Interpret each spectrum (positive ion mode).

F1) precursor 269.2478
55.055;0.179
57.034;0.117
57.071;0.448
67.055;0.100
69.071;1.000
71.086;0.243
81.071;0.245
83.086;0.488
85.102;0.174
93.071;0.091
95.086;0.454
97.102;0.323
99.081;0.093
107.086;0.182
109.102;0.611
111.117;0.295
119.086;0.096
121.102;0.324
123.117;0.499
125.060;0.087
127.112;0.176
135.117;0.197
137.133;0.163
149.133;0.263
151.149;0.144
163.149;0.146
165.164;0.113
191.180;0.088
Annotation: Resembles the [M+H-H2O]+ spectrum of MG 16:1 (m/z 311.2581); the precursor differs by -C2H2O. Ion formula C17H33O2+. The formula is firmer than the structure. RT = 32.5 min.
Peaks: m/z 55.055 C4H7+; m/z 57.034 C3H5O+; m/z 57.071 C4H9+; m/z 67.055 C5H7+; m/z 69.071 C5H9+; m/z 71.086 C5H11+; m/z 81.071 C6H9+; m/z 83.086 C6H11+; m/z 85.102 C6H13+; m/z 93.071 C7H9+; m/z 95.086 C7H11+; m/z 97.102 C7H13+; m/z 99.081 C6H11O+; m/z 107.086 C8H11+; m/z 109.102 C8H13+; m/z 111.117 C8H15+; m/z 119.086 C9H11+; m/z 121.102 C9H13+; m/z 123.117 C9H15+; m/z 127.112 C8H15O+; m/z 135.117 C10H15+; m/z 137.133 C10H17+; m/z 151.149 C11H19+

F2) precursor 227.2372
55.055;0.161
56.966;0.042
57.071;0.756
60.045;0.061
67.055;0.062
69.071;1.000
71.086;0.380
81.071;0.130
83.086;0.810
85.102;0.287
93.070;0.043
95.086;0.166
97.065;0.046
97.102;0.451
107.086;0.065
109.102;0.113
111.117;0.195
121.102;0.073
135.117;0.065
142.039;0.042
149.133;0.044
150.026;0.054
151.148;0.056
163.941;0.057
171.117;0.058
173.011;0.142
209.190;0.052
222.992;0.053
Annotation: Ion formula C15H31O+; adduct and structure open. Estimated probability 0.99. RT = 32.6 min.
Peaks: m/z 55.055 C4H7+; m/z 57.071 C4H9+; m/z 67.055 C5H7+; m/z 69.071 C5H9+; m/z 71.086 C5H11+; m/z 81.071 C6H9+; m/z 83.086 C6H11+; m/z 85.102 C6H13+; m/z 95.086 C7H11+; m/z 97.102 C7H13+; m/z 109.102 C8H13+; m/z 111.117 C8H15+

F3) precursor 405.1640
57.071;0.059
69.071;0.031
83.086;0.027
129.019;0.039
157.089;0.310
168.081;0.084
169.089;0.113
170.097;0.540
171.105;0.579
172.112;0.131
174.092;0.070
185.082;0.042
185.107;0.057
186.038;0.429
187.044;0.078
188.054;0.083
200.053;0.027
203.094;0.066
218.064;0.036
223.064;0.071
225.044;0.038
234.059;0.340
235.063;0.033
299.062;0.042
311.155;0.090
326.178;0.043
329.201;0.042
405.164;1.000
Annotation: Likely formula C24H24N2O2S ([M+H]+, ion C24H25N2O2S+). Estimated probability 0.94. RT = 32.1 min.
Peaks: m/z 57.071 C4H9+; m/z 69.071 C5H9+; m/z 83.086 C6H11+; m/z 157.089 C11H11N+•; m/z 168.081 C12H10N+; m/z 169.089 C12H11N+•; m/z 172.112 C12H14N+; m/z 186.038 C11H8NS+; m/z 188.054 C11H10NS+; m/z 200.053 C12H10NS+; m/z 203.094 C12H13NO2+•; m/z 218.064 C12H12NOS+; m/z 223.064 C14H9NO2+•; m/z 234.059 C12H12NO2S+; m/z 311.155 C22H19N2+ (loss of C2H6O2S); m/z 405.164 C24H25N2O2S+ (precursor)

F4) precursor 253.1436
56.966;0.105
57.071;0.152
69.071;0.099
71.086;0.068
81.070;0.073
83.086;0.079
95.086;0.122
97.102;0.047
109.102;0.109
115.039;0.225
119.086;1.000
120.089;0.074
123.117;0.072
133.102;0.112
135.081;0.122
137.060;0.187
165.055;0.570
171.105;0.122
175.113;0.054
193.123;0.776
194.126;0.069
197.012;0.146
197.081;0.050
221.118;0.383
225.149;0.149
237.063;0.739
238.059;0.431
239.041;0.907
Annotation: Ion formula C14H21O4+; adduct and structure open. Estimated probability 0.91. RT = 32.5 min.
Peaks: m/z 57.071 C4H9+; m/z 69.071 C5H9+; m/z 71.086 C5H11+; m/z 81.070 C6H9+; m/z 83.086 C6H11+; m/z 95.086 C7H11+; m/z 97.102 C7H13+; m/z 109.102 C8H13+; m/z 115.039 C5H7O3+; m/z 119.086 C9H11+; m/z 123.117 C9H15+; m/z 133.102 C10H13+; m/z 135.081 C9H11O+; m/z 137.060 C8H9O2+; m/z 165.055 C9H9O3+ (loss of C5H12O); m/z 175.113 C12H15O+ (loss of C2H6O3); m/z 193.123 C12H17O2+ (loss of C2H4O2); m/z 197.081 C10H13O4+ (loss of C4H8); m/z 221.118 C13H17O3+ (loss of CH4O); m/z 225.149 C13H21O3+ (loss of CO)

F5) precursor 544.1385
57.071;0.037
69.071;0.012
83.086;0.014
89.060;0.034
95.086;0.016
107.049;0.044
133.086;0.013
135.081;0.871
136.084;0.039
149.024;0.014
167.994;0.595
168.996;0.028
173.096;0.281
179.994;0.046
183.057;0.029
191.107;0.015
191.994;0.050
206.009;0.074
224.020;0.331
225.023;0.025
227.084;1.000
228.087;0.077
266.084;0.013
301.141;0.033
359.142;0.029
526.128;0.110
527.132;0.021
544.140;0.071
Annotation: Likely formula C28H30ClNO4S2 ([M+H]+, ion C28H31ClNO4S2+). Likely class: Benzothiazoles. Estimated probability 0.97. RT = 32.4 min.
Ranked candidates for C28H30ClNO4S2 [M+H]+: 21% CC(C)(c1ccc(OCC(O)CCl)cc1)c1ccc(OCC(O)CSc2nc3ccccc3s2)cc1 (in silico); 79% not listed
Peaks: m/z 107.049 C7H7O+; m/z 135.081 C9H11O+; m/z 167.994 C7H6NS2+; m/z 173.096 C12H13O+; m/z 179.994 C8H6NS2+; m/z 191.994 C9H6NS2+; m/z 206.009 C10H8NS2+; m/z 224.020 C10H10NOS2+; m/z 227.084 C12H16ClO2+; m/z 526.128 C28H29ClNO3S2+ (loss of H2O); m/z 544.140 C28H31ClNO4S2+ (precursor)

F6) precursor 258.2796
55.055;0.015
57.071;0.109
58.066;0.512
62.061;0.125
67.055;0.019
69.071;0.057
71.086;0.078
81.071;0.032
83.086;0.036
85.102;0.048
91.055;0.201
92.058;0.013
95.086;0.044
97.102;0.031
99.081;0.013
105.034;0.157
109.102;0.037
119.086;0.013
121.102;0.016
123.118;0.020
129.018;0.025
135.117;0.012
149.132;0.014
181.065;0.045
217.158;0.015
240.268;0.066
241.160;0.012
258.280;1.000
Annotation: Likely formula C16H35NO ([M+H]+, ion C16H36NO+). Estimated probability 0.71. RT = 32.0 min.
Peaks: m/z 57.071 C4H9+; m/z 58.066 C3H8N+; m/z 62.061 C2H8NO+; m/z 69.071 C5H9+; m/z 71.086 C5H11+; m/z 81.071 C6H9+; m/z 83.086 C6H11+; m/z 85.102 C6H13+; m/z 95.086 C7H11+; m/z 97.102 C7H13+; m/z 109.102 C8H13+; m/z 258.280 C16H36NO+ (precursor)

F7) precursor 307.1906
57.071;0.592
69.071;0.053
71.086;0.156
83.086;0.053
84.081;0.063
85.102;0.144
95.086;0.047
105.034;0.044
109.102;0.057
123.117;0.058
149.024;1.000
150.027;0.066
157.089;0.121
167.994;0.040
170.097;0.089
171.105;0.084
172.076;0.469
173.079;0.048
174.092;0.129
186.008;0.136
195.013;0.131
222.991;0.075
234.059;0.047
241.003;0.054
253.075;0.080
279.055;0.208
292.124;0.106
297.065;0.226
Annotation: Likely formula C18H26O4 ([M+H]+, ion C18H27O4+). Estimated probability 0.96. RT = 32.4 min.
Peaks: m/z 57.071 C4H9+; m/z 69.071 C5H9+; m/z 71.086 C5H11+; m/z 83.086 C6H11+; m/z 85.102 C6H13+; m/z 95.086 C7H11+; m/z 105.034 C7H5O+; m/z 109.102 C8H13+; m/z 123.117 C9H15+; m/z 149.024 C8H5O3+

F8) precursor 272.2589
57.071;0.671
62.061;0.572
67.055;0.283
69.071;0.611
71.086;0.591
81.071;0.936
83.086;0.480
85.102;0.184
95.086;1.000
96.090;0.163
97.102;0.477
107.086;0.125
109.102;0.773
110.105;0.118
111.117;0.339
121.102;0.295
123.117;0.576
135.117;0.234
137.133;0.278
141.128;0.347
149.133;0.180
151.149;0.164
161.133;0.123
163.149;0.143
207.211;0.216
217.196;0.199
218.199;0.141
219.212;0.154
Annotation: N-acylethanolamine; NAE 14:0; C16H33NO2; [M+H]+. RT = 32.1 min.
Peaks: m/z 57.071 C4H9+; m/z 62.061 C2H8NO+; m/z 67.055 C5H7+; m/z 69.071 C5H9+; m/z 71.086 C5H11+; m/z 81.071 C6H9+; m/z 83.086 C6H11+; m/z 85.102 C6H13+; m/z 95.086 C7H11+; m/z 97.102 C7H13+; m/z 107.086 C8H11+; m/z 109.102 C8H13+; m/z 111.117 C8H15+; m/z 121.102 C9H13+; m/z 123.117 C9H15+; m/z 135.117 C10H15+; m/z 137.133 C10H17+; m/z 141.128 C9H17O+; m/z 149.133 C11H17+; m/z 207.211 C15H27+ (loss of CH7NO2); m/z 219.212 C16H27+ (loss of 2 H2O + NH3)

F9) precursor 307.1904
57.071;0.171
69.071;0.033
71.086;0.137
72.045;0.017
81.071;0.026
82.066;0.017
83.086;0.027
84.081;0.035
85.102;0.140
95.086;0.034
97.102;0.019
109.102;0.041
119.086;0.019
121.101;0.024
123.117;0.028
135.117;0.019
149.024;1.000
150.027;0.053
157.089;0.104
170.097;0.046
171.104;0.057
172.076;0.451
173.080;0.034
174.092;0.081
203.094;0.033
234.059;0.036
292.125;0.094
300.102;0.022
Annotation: Likely formula C18H26O4 ([M+H]+, ion C18H27O4+). Likely class: Benzene and substituted derivatives. Estimated probability 0.99. RT = 33.0 min.
Peaks: m/z 57.071 C4H9+; m/z 71.086 C5H11+; m/z 85.102 C6H13+; m/z 109.102 C8H13+; m/z 149.024 C8H5O3+

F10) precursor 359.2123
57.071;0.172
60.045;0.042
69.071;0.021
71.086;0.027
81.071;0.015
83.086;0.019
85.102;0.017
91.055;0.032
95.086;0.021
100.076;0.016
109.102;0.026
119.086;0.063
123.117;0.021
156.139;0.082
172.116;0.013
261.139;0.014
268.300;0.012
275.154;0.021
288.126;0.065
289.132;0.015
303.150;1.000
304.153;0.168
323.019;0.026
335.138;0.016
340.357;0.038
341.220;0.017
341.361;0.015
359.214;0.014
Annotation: Ion formula C24H27N2O+; adduct and structure open. Estimated probability 0.98. RT = 32.8 min.
Peaks: m/z 57.071 C4H9+; m/z 60.045 C2H6NO+; m/z 119.086 C9H11+; m/z 156.139 C9H18NO+; m/z 303.150 C20H19N2O+ (loss of C4H8); m/z 359.214 C24H27N2O+ (precursor)

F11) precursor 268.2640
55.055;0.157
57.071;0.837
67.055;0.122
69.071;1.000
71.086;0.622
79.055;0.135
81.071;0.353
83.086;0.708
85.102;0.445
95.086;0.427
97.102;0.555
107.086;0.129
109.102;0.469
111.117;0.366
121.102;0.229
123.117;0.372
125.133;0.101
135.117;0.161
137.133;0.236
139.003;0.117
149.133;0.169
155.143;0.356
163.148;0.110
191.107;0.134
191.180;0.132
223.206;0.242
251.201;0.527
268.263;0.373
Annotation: Ion formula C17H34NO+; adduct and structure open. Estimated probability 1.00. RT = 32.2 min.
Peaks: m/z 55.055 C4H7+; m/z 57.071 C4H9+; m/z 67.055 C5H7+; m/z 69.071 C5H9+; m/z 71.086 C5H11+; m/z 79.055 C6H7+; m/z 81.071 C6H9+; m/z 83.086 C6H11+; m/z 85.102 C6H13+; m/z 95.086 C7H11+; m/z 97.102 C7H13+; m/z 107.086 C8H11+; m/z 109.102 C8H13+; m/z 111.117 C8H15+; m/z 121.102 C9H13+; m/z 123.117 C9H15+; m/z 125.133 C9H17+; m/z 135.117 C10H15+; m/z 137.133 C10H17+; m/z 155.143 C10H19O+; m/z 191.180 C14H23+ (loss of C3H11NO); m/z 223.206 C15H27O+ (loss of C2H7N); m/z 268.263 C17H34NO+ (precursor)

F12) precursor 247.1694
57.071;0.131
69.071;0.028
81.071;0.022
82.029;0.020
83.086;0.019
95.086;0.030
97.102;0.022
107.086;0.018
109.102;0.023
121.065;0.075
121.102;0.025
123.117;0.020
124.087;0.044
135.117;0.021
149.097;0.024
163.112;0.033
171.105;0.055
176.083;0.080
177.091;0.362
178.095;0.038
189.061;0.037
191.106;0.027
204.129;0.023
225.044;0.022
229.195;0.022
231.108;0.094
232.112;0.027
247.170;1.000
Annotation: Ion formula C16H23O2+; adduct and structure open. Estimated probability 0.98. RT = 32.5 min.
Peaks: m/z 57.071 C4H9+; m/z 69.071 C5H9+; m/z 81.071 C6H9+; m/z 83.086 C6H11+; m/z 95.086 C7H11+; m/z 97.102 C7H13+; m/z 107.086 C8H11+; m/z 109.102 C8H13+; m/z 121.065 C8H9O+; m/z 121.102 C9H13+; m/z 123.117 C9H15+; m/z 135.117 C10H15+; m/z 149.097 C10H13O+ (loss of C6H10O); m/z 163.112 C11H15O+ (loss of C5H8O); m/z 176.083 C11H12O2+•; m/z 177.091 C11H13O2+ (loss of C5H10); m/z 247.170 C16H23O2+ (precursor)

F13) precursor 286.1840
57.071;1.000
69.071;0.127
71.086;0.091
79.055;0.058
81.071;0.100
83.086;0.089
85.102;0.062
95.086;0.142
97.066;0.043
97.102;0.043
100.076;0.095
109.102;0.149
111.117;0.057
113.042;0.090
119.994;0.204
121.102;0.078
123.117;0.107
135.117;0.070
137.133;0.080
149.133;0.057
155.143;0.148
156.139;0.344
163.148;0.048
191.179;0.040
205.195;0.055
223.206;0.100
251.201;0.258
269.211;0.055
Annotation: Ion formula C15H28NO2S+; adduct and structure open. Estimated probability 0.99. RT = 32.1 min.
Peaks: m/z 57.071 C4H9+; m/z 69.071 C5H9+; m/z 71.086 C5H11+; m/z 79.055 C6H7+; m/z 81.071 C6H9+; m/z 83.086 C6H11+; m/z 85.102 C6H13+; m/z 95.086 C7H11+; m/z 97.066 C6H9O+; m/z 97.102 C7H13+; m/z 100.076 C5H10NO+; m/z 109.102 C8H13+; m/z 111.117 C8H15+; m/z 113.042 C6H9S+; m/z 121.102 C9H13+; m/z 123.117 C9H15+; m/z 135.117 C10H15+; m/z 137.133 C10H17+; m/z 149.133 C11H17+; m/z 155.143 C10H19O+; m/z 156.139 C9H18NO+; m/z 163.148 C12H19+; m/z 191.179 C14H23+ (loss of CH5NO2S); m/z 205.195 C15H25+ (loss of H3NO2S); m/z 223.206 C15H27O+ (loss of HNOS)

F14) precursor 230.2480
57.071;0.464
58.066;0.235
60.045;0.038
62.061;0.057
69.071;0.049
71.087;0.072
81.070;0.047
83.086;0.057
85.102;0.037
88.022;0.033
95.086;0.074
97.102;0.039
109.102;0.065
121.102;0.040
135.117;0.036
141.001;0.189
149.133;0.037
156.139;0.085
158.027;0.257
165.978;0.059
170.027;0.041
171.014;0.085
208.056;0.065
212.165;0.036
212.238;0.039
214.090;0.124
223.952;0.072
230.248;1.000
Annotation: Ion formula C14H32NO+; adduct and structure open. Estimated probability 0.97. RT = 32.9 min.
Peaks: m/z 57.071 C4H9+; m/z 69.071 C5H9+; m/z 71.087 C5H11+; m/z 81.070 C6H9+; m/z 83.086 C6H11+; m/z 85.102 C6H13+; m/z 95.086 C7H11+; m/z 97.102 C7H13+; m/z 109.102 C8H13+; m/z 212.238 C14H30N+ (loss of H2O); m/z 230.248 C14H32NO+ (precursor)

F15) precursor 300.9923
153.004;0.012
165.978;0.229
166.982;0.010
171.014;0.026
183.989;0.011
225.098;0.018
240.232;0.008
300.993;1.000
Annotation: Likely formula C14H8N2S3 ([M+H]+, ion C14H9N2S3+). Estimated probability 0.95. RT = 32.9 min.
Ranked candidates for C14H8N2S3 [M+H]+: 18% 2-(1,3-benzothiazol-2-ylsulfanyl)-1,3-benzothiazole, c1ccc2sc(Sc3nc4ccccc4s3)nc2c1; 15% 1-isothiocyanato-4-(4-isothiocyanatophenyl)sulfanylbenzene, S=C=Nc1ccc(Sc2ccc(N=C=S)cc2)cc1; 3% 1-isothiocyanato-2-(2-isothiocyanatophenyl)sulfanylbenzene, S=C=Nc1ccccc1Sc1ccccc1N=C=S; 64% not listed
Peaks: m/z 165.978 C7H4NS2+; m/z 300.993 C14H9N2S3+ (precursor)

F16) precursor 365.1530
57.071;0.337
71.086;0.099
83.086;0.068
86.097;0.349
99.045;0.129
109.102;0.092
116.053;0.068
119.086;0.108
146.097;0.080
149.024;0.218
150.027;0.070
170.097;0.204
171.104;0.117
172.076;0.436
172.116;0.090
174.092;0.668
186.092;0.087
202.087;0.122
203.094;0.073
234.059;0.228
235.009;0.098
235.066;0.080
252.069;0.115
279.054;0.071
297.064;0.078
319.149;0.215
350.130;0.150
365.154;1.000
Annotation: Likely formula C18H24N2O4S ([M+H]+, ion C18H25N2O4S+). Estimated probability 0.98. RT = 32.6 min.
Ranked candidates for C18H24N2O4S [M+H]+: 5% CC(C)CC(NS(=O)(=O)c1cccc2c(N(C)C)cccc12)C(=O)O; 5% CCC(C)C(NS(=O)(=O)c1cccc2c(N(C)C)cccc12)C(=O)O; 90% not listed
Peaks: m/z 57.071 C4H9+; m/z 71.086 C5H11+; m/z 83.086 C6H11+; m/z 86.097 C5H12N+; m/z 99.045 C5H7O2+; m/z 109.102 C8H13+; m/z 116.053 C5H10NS+; m/z 119.086 C9H11+; m/z 146.097 C10H12N+; m/z 149.024 C8H5O3+; m/z 172.076 C11H10NO+; m/z 172.116 C9H18NS+; m/z 186.092 C12H12NO+; m/z 202.087 C12H12NO2+; m/z 203.094 C12H13NO2+•; m/z 234.059 C12H12NO2S+; m/z 252.069 C12H14NO3S+; m/z 319.149 C17H23N2O2S+ (loss of CH2O2); m/z 350.130 C17H22N2O4S+•; m/z 365.154 C18H25N2O4S+ (precursor)

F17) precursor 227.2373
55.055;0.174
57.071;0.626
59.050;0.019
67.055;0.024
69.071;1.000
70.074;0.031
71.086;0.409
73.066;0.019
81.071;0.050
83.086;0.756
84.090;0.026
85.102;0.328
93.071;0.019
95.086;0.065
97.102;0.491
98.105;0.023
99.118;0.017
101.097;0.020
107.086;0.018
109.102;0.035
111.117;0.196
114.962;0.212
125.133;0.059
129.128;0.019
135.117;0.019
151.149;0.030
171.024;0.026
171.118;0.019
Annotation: Ion formula C15H31O+; adduct and structure open. Estimated probability 0.99. RT = 32.1 min.
Peaks: m/z 55.055 C4H7+; m/z 57.071 C4H9+; m/z 69.071 C5H9+; m/z 71.086 C5H11+; m/z 81.071 C6H9+; m/z 83.086 C6H11+; m/z 85.102 C6H13+; m/z 95.086 C7H11+; m/z 97.102 C7H13+; m/z 111.117 C8H15+; m/z 125.133 C9H17+

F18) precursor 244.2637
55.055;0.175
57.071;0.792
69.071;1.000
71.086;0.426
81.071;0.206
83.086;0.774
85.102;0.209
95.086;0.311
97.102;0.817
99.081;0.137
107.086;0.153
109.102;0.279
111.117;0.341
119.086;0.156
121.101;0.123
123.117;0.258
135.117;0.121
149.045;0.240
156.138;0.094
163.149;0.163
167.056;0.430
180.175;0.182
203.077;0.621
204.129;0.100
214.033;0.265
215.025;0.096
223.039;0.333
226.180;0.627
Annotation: Ion formula C15H34NO+; adduct and structure open. Estimated probability 0.91. RT = 32.4 min.
Peaks: m/z 55.055 C4H7+; m/z 57.071 C4H9+; m/z 69.071 C5H9+; m/z 71.086 C5H11+; m/z 81.071 C6H9+; m/z 83.086 C6H11+; m/z 85.102 C6H13+; m/z 95.086 C7H11+; m/z 97.102 C7H13+; m/z 99.081 C6H11O+; m/z 109.102 C8H13+; m/z 111.117 C8H15+; m/z 123.117 C9H15+

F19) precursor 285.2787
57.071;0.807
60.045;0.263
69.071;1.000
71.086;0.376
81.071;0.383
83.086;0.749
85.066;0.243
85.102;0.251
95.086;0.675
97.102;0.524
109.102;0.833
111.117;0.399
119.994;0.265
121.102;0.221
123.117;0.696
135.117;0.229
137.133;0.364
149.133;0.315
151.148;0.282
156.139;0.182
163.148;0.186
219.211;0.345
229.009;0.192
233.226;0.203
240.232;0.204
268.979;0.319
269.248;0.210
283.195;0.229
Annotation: Likely formula C18H36O2 ([M+H]+, ion C18H37O2+). Estimated probability 1.00. RT = 32.4 min.
Peaks: m/z 57.071 C4H9+; m/z 69.071 C5H9+; m/z 71.086 C5H11+; m/z 81.071 C6H9+; m/z 83.086 C6H11+; m/z 85.066 C5H9O+; m/z 85.102 C6H13+; m/z 95.086 C7H11+; m/z 97.102 C7H13+; m/z 109.102 C8H13+; m/z 111.117 C8H15+; m/z 121.102 C9H13+; m/z 123.117 C9H15+; m/z 135.117 C10H15+; m/z 137.133 C10H17+; m/z 149.133 C11H17+; m/z 151.148 C11H19+; m/z 219.211 C16H27+ (loss of C2H10O2); m/z 269.248 C17H33O2+ (loss of CH4)

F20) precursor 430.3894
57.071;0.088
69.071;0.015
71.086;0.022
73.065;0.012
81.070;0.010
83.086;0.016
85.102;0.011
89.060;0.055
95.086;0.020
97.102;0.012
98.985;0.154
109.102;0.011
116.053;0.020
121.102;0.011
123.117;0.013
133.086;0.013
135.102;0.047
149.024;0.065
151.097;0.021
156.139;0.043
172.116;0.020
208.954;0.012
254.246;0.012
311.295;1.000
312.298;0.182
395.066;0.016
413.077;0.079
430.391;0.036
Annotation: Ion formula C25H52NO4+; adduct and structure open. Estimated probability 0.93. RT = 32.6 min.
Ranked candidates for C25H52NO4 [M]+: 36% bis(2-hydroxyethyl)-methyl-(2-octadecanoyloxyethyl)azanium, CCCCCCCCCCCCCCCCCC(=O)OCC[N+](C)(CCO)CCO; 64% not listed
Peaks: m/z 57.071 C4H9+; m/z 135.102 C6H15O3+; m/z 156.139 C9H18NO+; m/z 311.295 C20H39O2+; m/z 430.391 C25H52NO4+ (precursor)

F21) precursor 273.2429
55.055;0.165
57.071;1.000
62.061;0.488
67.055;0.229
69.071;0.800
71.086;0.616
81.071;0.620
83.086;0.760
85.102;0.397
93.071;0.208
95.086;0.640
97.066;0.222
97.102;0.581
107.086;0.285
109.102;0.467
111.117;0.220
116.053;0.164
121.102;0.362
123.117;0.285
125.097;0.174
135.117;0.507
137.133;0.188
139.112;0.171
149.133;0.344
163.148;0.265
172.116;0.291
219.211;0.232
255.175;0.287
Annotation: Likely formula C16H32O3 ([M+H]+, ion C16H33O3+). Estimated probability 0.96. RT = 32.1 min.
Peaks: m/z 55.055 C4H7+; m/z 57.071 C4H9+; m/z 67.055 C5H7+; m/z 69.071 C5H9+; m/z 71.086 C5H11+; m/z 81.071 C6H9+; m/z 83.086 C6H11+; m/z 85.102 C6H13+; m/z 93.071 C7H9+; m/z 95.086 C7H11+; m/z 97.066 C6H9O+; m/z 97.102 C7H13+; m/z 107.086 C8H11+; m/z 109.102 C8H13+; m/z 111.117 C8H15+; m/z 121.102 C9H13+; m/z 123.117 C9H15+; m/z 125.097 C8H13O+; m/z 135.117 C10H15+; m/z 137.133 C10H17+; m/z 139.112 C9H15O+; m/z 149.133 C11H17+; m/z 219.211 C16H27+ (loss of 3 H2O)

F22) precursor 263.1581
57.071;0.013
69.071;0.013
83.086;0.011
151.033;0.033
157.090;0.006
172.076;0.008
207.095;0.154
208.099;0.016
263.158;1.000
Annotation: Likely formula C15H22N2S ([M+H]+, ion C15H23N2S+). Estimated probability 0.91. RT = 32.1 min.
Ranked candidates for C15H22N2S [M+H]+: 31% N,N-dibutyl-1,3-benzothiazol-2-amine, CCCCN(CCCC)c1nc2ccccc2s1; 3% 1-butyl-2-butylsulfanylbenzimidazole, CCCCSc1nc2ccccc2n1CCCC; 66% not listed
Peaks: m/z 57.071 C4H9+; m/z 69.071 C5H9+; m/z 83.086 C6H11+; m/z 151.033 C7H7N2S+; m/z 207.095 C11H15N2S+ (loss of C4H8); m/z 263.158 C15H23N2S+ (precursor)

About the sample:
Source given for the study: environmental samples
Method: amino acid targeted analysis
Material: fracking fluid
Data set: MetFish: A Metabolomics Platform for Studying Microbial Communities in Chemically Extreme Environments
